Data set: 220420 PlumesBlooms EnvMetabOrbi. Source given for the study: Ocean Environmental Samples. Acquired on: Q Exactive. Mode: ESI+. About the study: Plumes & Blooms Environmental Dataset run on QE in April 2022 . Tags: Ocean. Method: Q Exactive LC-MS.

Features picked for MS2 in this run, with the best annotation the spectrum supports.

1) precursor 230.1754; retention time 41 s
86.0602/0.07(C4H8NO+) 100.0757/0.06(C5H10NO+) 107.0862/0.02 109.1013/0.16(C8H13+) 125.0966/0.03 127.1123/0.03 212.1292/0.04 212.1647/1.00(C12H22NO2+ (loss of H2O)) 230.1752/0.76(C12H24NO3+ (precursor))
Interpretation: The ion is C12H24NO3+. Estimated probability 0.98.

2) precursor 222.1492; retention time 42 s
91.0543/0.33(C7H7+) 119.0494/0.18(C8H7O+) 119.0857/0.07(C9H11+) 135.0439/0.06(C8H7O2+ (loss of C5H13N)) 141.0549/0.04 145.0652/0.14(C10H9O+ (loss of C3H11NO)) 163.0391/0.19 163.0755/0.77(C10H11O2+ (loss of C3H9N)) 169.0495/0.08 178.1228/0.21(C11H16NO+ (loss of C2H4O)) 187.0607/0.03 204.1014/0.03 204.1388/0.12(C13H18NO+ (loss of H2O)) 222.1490/1.00(C13H20NO2+ (precursor))
Interpretation: The ion is C13H20NO2+. Estimated probability 1.00.

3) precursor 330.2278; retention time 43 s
89.0600/0.08 95.0493/0.05(C6H7O+) 97.0648/0.06(C6H9O+) 101.0604/0.06(C5H9O2+) 109.0649/0.12(C7H9O+) 135.0801/0.16(C9H11O+) 149.0960/0.05(C10H13O+) 153.0910/0.08(C9H13O2+) 171.1169/0.05(C13H15+) 207.1386/0.23 225.1490/0.22(C13H21O3+) 294.2068/0.11(C17H28NO3+ (loss of 2 H2O)) 312.2180/0.25(C17H30NO4+ (loss of H2O)) 330.2283/1.00(C17H32NO5+ (precursor))
Interpretation: Ion formula probably C17H32NO5+. Estimated probability 0.73.

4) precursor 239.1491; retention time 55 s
89.0599/1.00(C4H9O2+) 133.0861/0.44(C6H13O3+) 136.0759/0.06 151.0968/0.03 177.1122/0.04 239.1494/0.11(C10H23O6+ (precursor))
Interpretation: The ion is C10H23O6+. Class: Organooxygen compounds. May be an in-source fragment. Estimated probability 1.00.

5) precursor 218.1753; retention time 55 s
88.0760/0.04(C4H10NO+) 90.9478/0.01 93.0699/0.01(C7H9+) 95.0857/0.09(C7H11+) 106.0863/0.05(C4H12NO2+) 113.0962/0.18(C7H13O+) 117.9598/0.03 155.1067/0.02(C9H15O2+ (loss of C2H9NO)) 156.0736/0.01 156.1382/0.01(C9H18NO+ (loss of C2H6O2)) 183.1021/0.01 189.9562/0.02 200.1648/0.16(C11H22NO2+ (loss of H2O)) 218.1753/1.00(C11H24NO3+ (precursor))
Interpretation: Ion C11H24NO3+, likely [M+H]+ of C11H23NO3; structure open. Estimated probability 0.82.
